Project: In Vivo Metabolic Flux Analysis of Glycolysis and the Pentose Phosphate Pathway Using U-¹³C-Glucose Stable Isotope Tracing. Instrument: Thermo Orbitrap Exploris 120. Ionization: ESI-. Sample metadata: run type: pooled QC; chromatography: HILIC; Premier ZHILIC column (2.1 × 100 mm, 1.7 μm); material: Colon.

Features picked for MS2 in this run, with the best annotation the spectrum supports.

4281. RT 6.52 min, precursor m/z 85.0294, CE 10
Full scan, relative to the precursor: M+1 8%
strong (>30%): 85.0296 [precursor]
medium (5-30%): 57.0344 [C3H5O- loss of CO] 57.9935
ID: Ion C4H5O2-, likely [M-H]- of C4H6O2; structure open. Estimated probability 0.92.
Possible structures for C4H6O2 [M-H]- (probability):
  Methacrylic acid, C=C(C)C(=O)O: 13%
  Crotonic acid, CC=CC(=O)O: 13%
  Cyclopropane carboxylic acid, O=C(O)C1CC1: 10%
  CC(=O)C(C)=O: 3%
  something else: 61%

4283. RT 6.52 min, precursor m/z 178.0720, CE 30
strong (>30%): 160.0619 [C6H10NO4- loss of H2O] 178.0726 [precursor]
medium (5-30%): 56.0507 [C3H6N- loss of C3H6O5] 84.0457 [C4H6NO- loss of C2H6O4] 159.8925
ID: The ion is C6H12NO5-. Estimated probability 0.99.
Possible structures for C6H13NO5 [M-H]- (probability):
  Tricine, O=C(O)CNC(CO)(CO)CO: 29%
  2-(2,3-dihydroxypropylamino)-3-hydroxypropanoic acid, O=C(O)C(CO)NCC(O)CO: 3%
  something else: 68%

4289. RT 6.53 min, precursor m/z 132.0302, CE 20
strong (>30%): 115.0039 [C4H3O4- loss of NH3] 132.0308 [precursor]
medium (5-30%): 71.0139 [C3H3O2- loss of CH3NO2] 88.0406 [C3H6NO2- loss of CO2]
weak (<5%): 64.8848 72.9934 [C2HO3- loss of C2H5NO] 89.0244
ID: Aspartic acid, NC(CC(=O)O)C(=O)O; C4H7NO4, [M-H]-. No standard was run. Likely class: Carboxylic acids and derivatives. Estimated probability 0.95.
Possible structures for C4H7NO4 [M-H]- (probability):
  Aspartic acid, NC(CC(=O)O)C(=O)O: 95%
  something else: 5%

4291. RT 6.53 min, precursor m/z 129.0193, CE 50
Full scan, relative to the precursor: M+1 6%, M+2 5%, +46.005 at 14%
strong (>30%): 85.0296 [C4H5O2- loss of CO2]
medium (5-30%): 57.0348 [C3H5O- loss of C2O3] 67.0190 [C4H3O- loss of CH2O3] 129.0197 [precursor]
ID: The ion is C5H5O4-. Estimated probability 1.00.

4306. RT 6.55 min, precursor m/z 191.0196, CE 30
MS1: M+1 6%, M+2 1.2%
strong (>30%): 87.0088 [C3H3O3- loss of C3H4O4] 111.0089 [C5H3O3- loss of CH4O4]
medium (5-30%): 57.0346 [C3H5O- loss of C3H2O6] 85.0296 [C4H5O2- loss of C2H2O5] 129.0194 [C5H5O4- loss of CH2O3] 191.0199 [precursor]
weak (<5%): 173.0092 [C6H5O6- loss of H2O]
ID: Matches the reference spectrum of Citric acid. Formula C6H8O7, ion [M-H]-, structure O=C(O)CC(O)(CC(=O)O)C(=O)O. Belongs to Organic acids and derivatives / Carboxylic acids and derivatives.

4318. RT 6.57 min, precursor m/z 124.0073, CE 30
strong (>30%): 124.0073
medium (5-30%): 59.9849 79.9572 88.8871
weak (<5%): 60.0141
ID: Ion C2H6NO3S-, likely [M-H]- of C2H7NO3S; structure open. Estimated probability 0.98.
Possible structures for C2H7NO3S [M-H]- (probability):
  Taurine, NCCS(=O)(=O)O: 48%
  N-hydroxyethanesulfonimidic acid, CCS(=O)(O)=NO: 4%
  dimethylsulfamic acid, CN(C)S(=O)(=O)O: 3%
  something else: 45%

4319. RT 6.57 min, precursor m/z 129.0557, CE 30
strong (>30%): 57.0347 [C3H5O- loss of C3H4O2] 85.0297 [C4H5O2- loss of C2H4O]
medium (5-30%): 67.0191 [C4H3O- loss of C2H6O2] 99.0090 [C4H3O3- loss of C2H6] 111.0098 129.0561 [precursor]
ID: The ion is C6H9O3-. Estimated probability 1.00.

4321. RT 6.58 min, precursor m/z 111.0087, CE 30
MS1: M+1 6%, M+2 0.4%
strong (>30%): 67.0191 [C4H3O- loss of CO2] 111.0092 [precursor]
medium (5-30%): 83.0140 [C4H3O2- loss of CO]
weak (<5%): 55.0191 [C3H3O- loss of C2O2]
ID: Ion C5H3O3-, likely [M-H]- of C5H4O3; structure open. Estimated probability 0.98.
Possible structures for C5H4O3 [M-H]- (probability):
  5-hydroxyfuran-2-carbaldehyde, O=Cc1ccc(O)o1: 8%
  5-hydroxypyran-2-one, O=c1ccc(O)co1: 8%
  4-hydroxy-5-methylidenefuran-2-one, C=C1OC(=O)C=C1O: 6%
  3-hydroxy-2H-pyran-2-one, O=c1occcc1O: 6%
  something else: 72%

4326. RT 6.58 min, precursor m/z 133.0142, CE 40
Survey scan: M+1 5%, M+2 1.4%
strong (>30%): 71.0139 [C3H3O2- loss of CH2O3] 115.0038 [C4H3O4- loss of H2O] 133.0144 [precursor]
medium (5-30%): 72.9932 [C2HO3- loss of C2H4O2] 89.0245 [C3H5O3- loss of CO2]
weak (<5%): 59.0139
ID: The ion is C4H5O5-. Likely class: Hydroxy acids and derivatives. Estimated probability 1.00.

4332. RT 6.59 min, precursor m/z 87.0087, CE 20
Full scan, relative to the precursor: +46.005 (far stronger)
strong (>30%): 87.0088 [precursor]
medium (5-30%): 59.0140 [C2H3O2- loss of CO]
weak (<5%): 72.0074
ID: The ion is C3H3O3-. May be an in-source fragment. Estimated probability 0.96.

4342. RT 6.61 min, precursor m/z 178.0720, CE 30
strong (>30%): 160.0614 [C6H10NO4- loss of H2O] 178.0728 [precursor]
medium (5-30%): 56.0508 [C3H6N- loss of C3H6O5] 64.0686 84.0458 [C4H6NO- loss of C2H6O4]
ID: The ion is C6H12NO5-. Estimated probability 0.99.
Possible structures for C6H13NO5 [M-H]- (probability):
  Tricine, O=C(O)CNC(CO)(CO)CO: 29%
  2-(2,3-dihydroxypropylamino)-3-hydroxypropanoic acid, O=C(O)C(CO)NCC(O)CO: 3%
  something else: 68%

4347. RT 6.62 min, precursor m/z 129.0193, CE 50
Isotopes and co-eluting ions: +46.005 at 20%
strong (>30%): 57.0347 [C3H5O- loss of C2O3] 85.0292 [C4H5O2- loss of CO2] 129.0193 [precursor]
medium (5-30%): 67.0191 [C4H3O- loss of CH2O3] 67.0390
ID: The ion is C5H5O4-. Estimated probability 1.00.

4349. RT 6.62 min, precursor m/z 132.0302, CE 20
strong (>30%): 115.0038 [C4H3O4- loss of NH3] 132.0305 [precursor]
medium (5-30%): 71.0138 [C3H3O2- loss of CH3NO2] 72.9933 [C2HO3- loss of C2H5NO] 88.0405 [C3H6NO2- loss of CO2] 89.0242 [C3H5O3- loss of HNCO]
weak (<5%): 113.8820
ID: Aspartic acid, NC(CC(=O)O)C(=O)O; C4H7NO4, [M-H]-. No standard was run. Likely class: Carboxylic acids and derivatives. Estimated probability 0.95.
Possible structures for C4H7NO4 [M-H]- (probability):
  Aspartic acid, NC(CC(=O)O)C(=O)O: 95%
  something else: 5%

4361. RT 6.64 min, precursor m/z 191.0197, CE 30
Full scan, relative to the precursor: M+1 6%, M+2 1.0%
strong (>30%): 87.0088 [C3H3O3- loss of C3H4O4] 111.0088 [C5H3O3- loss of CH4O4]
medium (5-30%): 57.0346 [C3H5O- loss of C3H2O6] 85.0295 [C4H5O2- loss of C2H2O5] 129.0195 [C5H5O4- loss of CH2O3] 191.0198 [precursor]
weak (<5%): 173.0093 [C6H5O6- loss of H2O]
ID: Neutral formula C6H8O7 ([M-H]-); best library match Citric acid, SMILES O=C(O)CC(O)(CC(=O)O)C(=O)O. Class: Organic acids and derivatives / Carboxylic acids and derivatives.

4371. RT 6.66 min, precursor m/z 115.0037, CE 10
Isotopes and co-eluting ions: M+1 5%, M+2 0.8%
strong (>30%): 71.0139 [C3H3O2- loss of CO2] 115.0037 [precursor]
ID: Ion C4H3O4-, likely [M-H]- of C4H4O4; structure open. Estimated probability 0.98.
Possible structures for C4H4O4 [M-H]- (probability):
  Fumaric acid, O=C(O)C=CC(=O)O: 47%
  2-methyl-3-oxooxirane-2-carboxylic acid, CC1(C(=O)O)OC1=O: 5%
  3-hydroxy-4-oxobut-2-enoic acid, O=CC(O)=CC(=O)O: 5%
  something else: 43%

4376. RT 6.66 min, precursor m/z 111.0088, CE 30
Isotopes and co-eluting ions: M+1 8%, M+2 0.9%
strong (>30%): 67.0190 [C4H3O- loss of CO2] 111.0092 [precursor]
medium (5-30%): 83.0142 [C4H3O2- loss of CO]
weak (<5%): 51.0515 55.0191 [C3H3O- loss of C2O2] 62.0857
ID: The ion is C5H3O3-. Estimated probability 1.00.

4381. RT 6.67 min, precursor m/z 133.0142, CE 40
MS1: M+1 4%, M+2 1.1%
strong (>30%): 71.0139 [C3H3O2- loss of CH2O3] 115.0038 [C4H3O4- loss of H2O] 133.0144 [precursor]
medium (5-30%): 72.9932 [C2HO3- loss of C2H4O2] 89.0245 [C3H5O3- loss of CO2]
ID: The ion is C4H5O5-. Estimated probability 1.00.

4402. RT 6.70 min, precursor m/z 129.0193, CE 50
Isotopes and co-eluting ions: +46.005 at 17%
strong (>30%): 57.0347 [C3H5O- loss of C2O3] 85.0297 [C4H5O2- loss of CO2]
medium (5-30%): 67.0190 [C4H3O- loss of CH2O3] 80.9657
ID: The ion is C5H5O4-. Estimated probability 1.00.

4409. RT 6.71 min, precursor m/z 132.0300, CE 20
strong (>30%): 115.0038 [C4H3O4- loss of NH3] 132.0307 [precursor]
medium (5-30%): 71.0140 [C3H3O2- loss of CH3NO2] 88.0405 [C3H6NO2- loss of CO2]
weak (<5%): 71.0402
ID: Aspartic acid, NC(CC(=O)O)C(=O)O; C4H7NO4, [M-H]-. No standard was run. Likely class: Carboxylic acids and derivatives. Estimated probability 0.94.
Possible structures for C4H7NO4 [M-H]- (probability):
  Aspartic acid, NC(CC(=O)O)C(=O)O: 94%
  something else: 6%

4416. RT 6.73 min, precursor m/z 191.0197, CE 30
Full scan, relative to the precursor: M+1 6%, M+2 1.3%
strong (>30%): 87.0088 [C3H3O3- loss of C3H4O4] 111.0088 [C5H3O3- loss of CH4O4]
medium (5-30%): 57.0346 [C3H5O- loss of C3H2O6] 85.0295 [C4H5O2- loss of C2H2O5] 129.0194 [C5H5O4- loss of CH2O3] 191.0199 [precursor]
weak (<5%): 173.0091 [C6H5O6- loss of H2O]
ID: Putatively Citric acid (C6H8O7, [M-H]-): O=C(O)CC(O)(CC(=O)O)C(=O)O. Belongs to Organic acids and derivatives / Carboxylic acids and derivatives.

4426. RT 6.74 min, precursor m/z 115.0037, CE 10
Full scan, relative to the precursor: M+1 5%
strong (>30%): 71.0139 [C3H3O2- loss of CO2] 115.0039 [precursor]
ID: Ion C4H3O4-, likely [M-H]- of C4H4O4; structure open. Estimated probability 0.98.
Possible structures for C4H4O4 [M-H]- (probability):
  Fumaric acid, O=C(O)C=CC(=O)O: 41%
  2-methyl-3-oxooxirane-2-carboxylic acid, CC1(C(=O)O)OC1=O: 5%
  3-hydroxy-4-oxobut-2-enoic acid, O=CC(O)=CC(=O)O: 5%
  something else: 49%

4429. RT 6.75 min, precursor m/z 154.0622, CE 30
strong (>30%): 154.0631 [precursor]
medium (5-30%): 57.9717 112.0515 [C4H6N3O- loss of C2H2O] 137.0354 [C6H5N2O2- loss of NH3] 139.0404
ID: The ion is C6H8N3O2-. Estimated probability 0.97.

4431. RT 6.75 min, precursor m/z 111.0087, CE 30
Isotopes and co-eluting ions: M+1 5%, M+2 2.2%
strong (>30%): 67.0189 [C4H3O- loss of CO2] 111.0090 [precursor]
medium (5-30%): 83.0139 [C4H3O2- loss of CO]
weak (<5%): 55.0189 [C3H3O- loss of C2O2] 59.9330 66.0482
ID: The ion is C5H3O3-. Estimated probability 1.00.

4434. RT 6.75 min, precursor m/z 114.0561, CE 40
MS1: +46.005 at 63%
strong (>30%): 114.0562 [precursor]
medium (5-30%): 62.0162 71.0139 [C3H3O2- loss of C2H5N] 85.0061 97.9308
ID: The ion is C5H8NO2-. Estimated probability 0.90.

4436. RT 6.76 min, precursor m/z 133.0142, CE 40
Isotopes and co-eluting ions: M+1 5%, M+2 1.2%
strong (>30%): 71.0140 [C3H3O2- loss of CH2O3] 115.0039 [C4H3O4- loss of H2O] 133.0145 [precursor]
medium (5-30%): 72.9932 [C2HO3- loss of C2H4O2] 89.0246 [C3H5O3- loss of CO2]
weak (<5%): 59.0139
ID: The ion is C4H5O5-. Likely class: Hydroxy acids and derivatives. Estimated probability 1.00.

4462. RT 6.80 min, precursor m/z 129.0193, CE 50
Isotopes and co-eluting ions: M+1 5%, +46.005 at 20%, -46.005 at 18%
strong (>30%): 57.0347 [C3H5O- loss of C2O3] 85.0294 [C4H5O2- loss of CO2]
medium (5-30%): 67.0191 [C4H3O- loss of CH2O3] 76.0831
ID: The ion is C5H5O4-. Estimated probability 1.00.

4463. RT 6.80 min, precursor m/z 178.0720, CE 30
strong (>30%): 160.0620 [C6H10NO4- loss of H2O] 178.0723 [precursor]
medium (5-30%): 56.0507 [C3H6N- loss of C3H6O5] 84.0457 [C4H6NO- loss of C2H6O4] 130.0518 [C5H8NO3- loss of CH4O2]
ID: The ion is C6H12NO5-. Estimated probability 0.99.
Possible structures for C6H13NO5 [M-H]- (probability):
  Tricine, O=C(O)CNC(CO)(CO)CO: 29%
  2-(2,3-dihydroxypropylamino)-3-hydroxypropanoic acid, O=C(O)C(CO)NCC(O)CO: 3%
  something else: 68%

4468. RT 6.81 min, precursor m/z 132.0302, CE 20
strong (>30%): 115.0038 [C4H3O4- loss of NH3] 132.0307 [precursor]
medium (5-30%): 71.0139 [C3H3O2- loss of CH3NO2] 72.9933 [C2HO3- loss of C2H5NO] 88.0403 [C3H6NO2- loss of CO2] 89.0247 [C3H5O3- loss of HNCO]
weak (<5%): 78.0246
ID: Aspartic acid, NC(CC(=O)O)C(=O)O; C4H7NO4, [M-H]-. No standard was run. Likely class: Carboxylic acids and derivatives. Estimated probability 0.95.
Possible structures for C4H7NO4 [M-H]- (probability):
  Aspartic acid, NC(CC(=O)O)C(=O)O: 95%
  something else: 5%

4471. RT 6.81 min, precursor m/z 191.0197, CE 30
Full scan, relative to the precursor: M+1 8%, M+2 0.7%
strong (>30%): 87.0088 [C3H3O3- loss of C3H4O4] 111.0088 [C5H3O3- loss of CH4O4]
medium (5-30%): 57.0346 [C3H5O- loss of C3H2O6] 85.0295 [C4H5O2- loss of C2H2O5] 129.0196 [C5H5O4- loss of CH2O3] 191.0199 [precursor]
weak (<5%): 130.9989 [C4H3O5- (*C(O)(CC(=O)O)C(=O)O)] 173.0090 [C6H5O6- loss of H2O]
ID: Level 2: Citric acid | C6H8O7 | [M-H]- | OC(=O)CC(O)(CC(=O)O)C(=O)O. Class: Organic acids and derivatives / Carboxylic acids and derivatives.
